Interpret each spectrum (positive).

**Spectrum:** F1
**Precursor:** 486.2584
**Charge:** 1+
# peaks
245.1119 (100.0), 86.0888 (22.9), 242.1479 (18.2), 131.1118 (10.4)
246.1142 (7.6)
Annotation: The ion is C21H36N5O8+. Retention time: 38 s.
Fragment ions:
  242.1479 C11H20N3O3+
  245.1119 C10H17N2O5+

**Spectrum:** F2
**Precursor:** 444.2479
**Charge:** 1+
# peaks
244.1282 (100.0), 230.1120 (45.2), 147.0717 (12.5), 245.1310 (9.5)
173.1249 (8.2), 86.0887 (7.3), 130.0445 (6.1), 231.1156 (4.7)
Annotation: Likely formula C19H33N5O7 ([M+H]+, ion C19H34N5O7+). Retention time: 48 s.
Fragment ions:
  230.1120 C9H16N3O4+
  244.1282 C10H18N3O4+
Ranked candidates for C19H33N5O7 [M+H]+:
  CCC(C)C(NC(=O)C(N)CO)C(=O)N1CCCC1C(=O)NC(CCC(N)=O)C(=O)O (in silico): 0.09
  CC(C)CC(NC(=O)C(N)CO)C(=O)N1CCCC1C(=O)NC(CCC(N)=O)C(=O)O (in silico): 0.06
  not listed: 0.85

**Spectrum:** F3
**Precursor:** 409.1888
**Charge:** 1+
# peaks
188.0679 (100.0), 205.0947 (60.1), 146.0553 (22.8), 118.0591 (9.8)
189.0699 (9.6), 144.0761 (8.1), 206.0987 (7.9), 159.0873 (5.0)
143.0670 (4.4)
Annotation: The ion is C22H25N4O4+. Retention time: 50 s.
Fragment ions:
  144.0761 C5H10N3O2+
  146.0553 C4H8N3O3+
  159.0873 C5H11N4O2+
  188.0679 C9H8N4O+•

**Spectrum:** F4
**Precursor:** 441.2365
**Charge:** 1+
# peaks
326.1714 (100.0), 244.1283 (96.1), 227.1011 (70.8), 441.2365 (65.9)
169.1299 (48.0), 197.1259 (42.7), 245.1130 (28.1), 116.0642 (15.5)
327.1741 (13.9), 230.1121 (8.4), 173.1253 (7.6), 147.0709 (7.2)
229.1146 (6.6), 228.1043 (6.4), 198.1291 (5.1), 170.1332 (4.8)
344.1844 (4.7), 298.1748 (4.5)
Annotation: Likely formula C20H32N4O7 ([M+H]+, ion C20H33N4O7+). Retention time: 55 s.
Fragment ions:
  227.1011 C10H15N2O4+
  229.1146 C5H17N4O6+
  230.1121 C9H16N3O4+
  244.1283 C10H18N3O4+
  245.1130 C10H17N2O5+
  298.1748 C14H24N3O4+
  326.1714 C15H24N3O5+
  441.2365 C20H33N4O7+ (precursor)
Ranked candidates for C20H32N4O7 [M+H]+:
  CC(C)C(NC(=O)C1CCCN1)C(=O)NC(CCC(=O)O)C(=O)N1CCCC1C(=O)O (in silico): 0.14
  not listed: 0.86

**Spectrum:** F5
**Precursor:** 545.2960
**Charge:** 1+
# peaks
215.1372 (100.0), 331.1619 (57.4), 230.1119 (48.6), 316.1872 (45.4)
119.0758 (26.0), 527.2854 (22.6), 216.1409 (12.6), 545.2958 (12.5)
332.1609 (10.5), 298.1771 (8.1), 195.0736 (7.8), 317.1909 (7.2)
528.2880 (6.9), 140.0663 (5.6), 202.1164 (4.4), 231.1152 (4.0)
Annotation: Likely formula C23H40N6O9 ([M+H]+, ion C23H41N6O9+). Likely class: Carboxylic acids and derivatives. Retention time: 56 s.
Fragment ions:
  230.1119 C9H16N3O4+
  332.1609 C19H24O5+•
  545.2958 C23H41N6O9+ (precursor)
Ranked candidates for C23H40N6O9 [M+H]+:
  CC(C)C(NC(=O)C1CCCN1C(=O)C(NC(=O)C(CCC(N)=O)NC(=O)C(N)C(C)O)C(C)O)C(=O)O (in silico): 0.22
  not listed: 0.78

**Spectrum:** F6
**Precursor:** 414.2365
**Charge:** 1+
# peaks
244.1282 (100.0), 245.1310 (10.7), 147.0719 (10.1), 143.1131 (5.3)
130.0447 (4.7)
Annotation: Likely formula C18H31N5O6 ([M+H]+, ion C18H32N5O6+). Likely class: Polypeptides. Retention time: 61 s.
Fragment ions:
  244.1282 C10H18N3O4+
Ranked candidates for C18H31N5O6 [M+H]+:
  CCC(C)C(NC(=O)CN)C(=O)N1CCCC1C(=O)NC(CCC(N)=O)C(=O)O (in silico): 0.11
  CC(C)CC(NC(=O)CN)C(=O)N1CCCC1C(=O)NC(CCC(N)=O)C(=O)O (in silico): 0.05
  not listed: 0.84

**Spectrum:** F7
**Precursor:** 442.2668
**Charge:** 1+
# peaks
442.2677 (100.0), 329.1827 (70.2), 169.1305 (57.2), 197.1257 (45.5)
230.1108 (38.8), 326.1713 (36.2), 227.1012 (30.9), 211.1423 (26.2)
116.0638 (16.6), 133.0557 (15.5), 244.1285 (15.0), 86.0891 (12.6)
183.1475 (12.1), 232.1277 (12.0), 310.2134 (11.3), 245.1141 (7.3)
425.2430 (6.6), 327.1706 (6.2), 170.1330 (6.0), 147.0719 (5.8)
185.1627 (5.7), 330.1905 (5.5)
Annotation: Likely formula C20H35N5O6 ([M+H]+, ion C20H36N5O6+). Retention time: 61 s.
Fragment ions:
  197.1257 C8H15N5O+•
  227.1012 C10H15N2O4+
  232.1277 C9H18N3O4+
  244.1285 C10H18N3O4+
  245.1141 C10H17N2O5+
  326.1713 C15H24N3O5+
  327.1706 C19H23N2O3+
  442.2677 C20H36N5O6+ (precursor)

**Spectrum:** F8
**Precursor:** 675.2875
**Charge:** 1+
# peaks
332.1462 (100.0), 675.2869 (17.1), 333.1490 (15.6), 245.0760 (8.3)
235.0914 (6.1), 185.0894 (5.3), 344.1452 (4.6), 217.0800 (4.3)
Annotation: Likely formula C27H42N6O14 ([M+H]+, ion C27H43N6O14+). Retention time: 66 s.
Fragment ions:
  344.1452 C14H22N3O7+
  675.2869 C27H43N6O14+ (precursor)
Ranked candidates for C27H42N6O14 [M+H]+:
  CC(C)C(NC(=O)C(CC(=O)O)NC(=O)C(N)CCC(=O)O)C(=O)N1CCCC1C(=O)NC(CO)C(=O)NC(CCC(=O)O)C(=O)O (in silico): 0.11
  CC(C)C(NC(=O)C(CCC(=O)O)NC(=O)C(N)CC(=O)O)C(=O)N1CCCC1C(=O)NC(CO)C(=O)NC(CCC(=O)O)C(=O)O (in silico): 0.04
  not listed: 0.85

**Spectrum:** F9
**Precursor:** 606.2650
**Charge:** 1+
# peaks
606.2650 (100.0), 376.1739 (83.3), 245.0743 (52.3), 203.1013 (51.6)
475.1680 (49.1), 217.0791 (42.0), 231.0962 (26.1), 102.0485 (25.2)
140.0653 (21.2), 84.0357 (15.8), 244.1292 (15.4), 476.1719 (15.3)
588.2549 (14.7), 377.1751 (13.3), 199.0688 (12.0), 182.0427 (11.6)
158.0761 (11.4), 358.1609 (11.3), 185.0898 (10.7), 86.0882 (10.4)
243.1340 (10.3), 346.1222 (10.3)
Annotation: Likely formula C24H39N5O13 ([M+H]+, ion C24H40N5O13+). Retention time: 81 s.
Fragment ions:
  185.0898 C6H11N5O2+•
  203.1013 C8H15N2O4+
  217.0791 C6H11N5O4+•
  231.0962 C9H15N2O5+
  243.1340 C11H19N2O4+
  244.1292 C10H18N3O4+
  346.1222 C13H20N3O8+
  358.1609 C15H24N3O7+
  376.1739 C20H26NO6+
  606.2650 C24H40N5O13+ (precursor)

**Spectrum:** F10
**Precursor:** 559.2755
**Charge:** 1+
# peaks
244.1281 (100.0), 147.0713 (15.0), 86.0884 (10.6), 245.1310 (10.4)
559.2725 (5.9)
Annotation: Likely formula C23H38N6O10 ([M+H]+, ion C23H39N6O10+). Likely class: Polypeptides. Retention time: 89 s.
Fragment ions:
  244.1281 C10H18N3O4+
  559.2725 C23H39N6O10+ (precursor)

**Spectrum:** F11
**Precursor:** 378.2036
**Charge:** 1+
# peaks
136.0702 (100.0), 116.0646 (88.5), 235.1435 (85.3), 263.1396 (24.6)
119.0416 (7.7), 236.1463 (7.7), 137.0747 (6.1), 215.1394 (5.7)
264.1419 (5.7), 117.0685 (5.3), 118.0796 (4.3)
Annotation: Likely formula C19H27N3O5 ([M+H]+, ion C19H28N3O5+). Retention time: 92 s.
Fragment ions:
  136.0702 C3H10N3O3+
  215.1394 C10H19N2O3+
  235.1435 C13H19N2O2+
  263.1396 C14H19N2O3+
Ranked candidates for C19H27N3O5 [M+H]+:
  Tyr-Val-Pro, CC(C)C(NC(=O)C(N)Cc1ccc(O)cc1)C(=O)N1CCCC1C(=O)O: 0.15
  Val-Tyr-Pro, CC(C)C(N)C(=O)NC(Cc1ccc(O)cc1)C(=O)N1CCCC1C(=O)O: 0.07
  not listed: 0.78

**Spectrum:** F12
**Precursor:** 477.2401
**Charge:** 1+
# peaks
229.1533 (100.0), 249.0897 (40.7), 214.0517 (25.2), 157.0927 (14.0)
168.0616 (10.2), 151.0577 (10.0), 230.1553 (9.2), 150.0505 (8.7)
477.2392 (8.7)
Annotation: The ion is C20H37N4O7S+. Likely class: Polypeptides. Retention time: 99 s.
Fragment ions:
  150.0505 C3H8N3O4+
  151.0577 C9H11S+
  168.0616 C3H10N3O5+
  214.0517 C9H12NO3S+
  229.1533 C11H21N2O3+
  477.2392 C20H37N4O7S+ (precursor)

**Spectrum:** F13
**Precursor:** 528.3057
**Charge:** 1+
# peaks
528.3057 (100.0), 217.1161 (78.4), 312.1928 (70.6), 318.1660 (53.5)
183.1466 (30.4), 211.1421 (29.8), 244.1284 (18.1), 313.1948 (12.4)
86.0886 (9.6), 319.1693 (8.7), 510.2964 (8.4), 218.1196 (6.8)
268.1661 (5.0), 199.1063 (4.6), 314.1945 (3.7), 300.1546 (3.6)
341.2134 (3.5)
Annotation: Likely formula C24H41N5O8 ([M+H]+, ion C24H42N5O8+). Likely class: Polypeptides. Retention time: 102 s.
Fragment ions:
  199.1063 C9H15N2O3+
  244.1284 C10H18N3O4+
  300.1546 C13H22N3O5+
  318.1660 C13H24N3O6+
  341.2134 C15H33O8+
  528.3057 C24H42N5O8+ (precursor)
Ranked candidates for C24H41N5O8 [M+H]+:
  CC(C)CC(NC(=O)C1CCCN1)C(=O)NC(C(=O)N1CCCC1C(=O)NC(C(=O)O)C(C)O)C(C)O (in silico): 0.13
  CCC(C)C(NC(=O)C1CCCN1)C(=O)NC(C(=O)N1CCCC1C(=O)NC(C(=O)O)C(C)O)C(C)O (in silico): 0.05
  not listed: 0.82

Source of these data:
Species named by the depositors: Homo sapiens
Acquired on: maXis
Sample metadata: material: culture supernatant; extract: SPE, 100% methanol elution; medium: tryptic soy broth; setting: aerobic; strain: Enterococcus faecalis R712; method: C18 reverse phase, positive ESI, maXis Impact HD
Study: HMP cultures full set
Tags: bacteria, cultures, gut
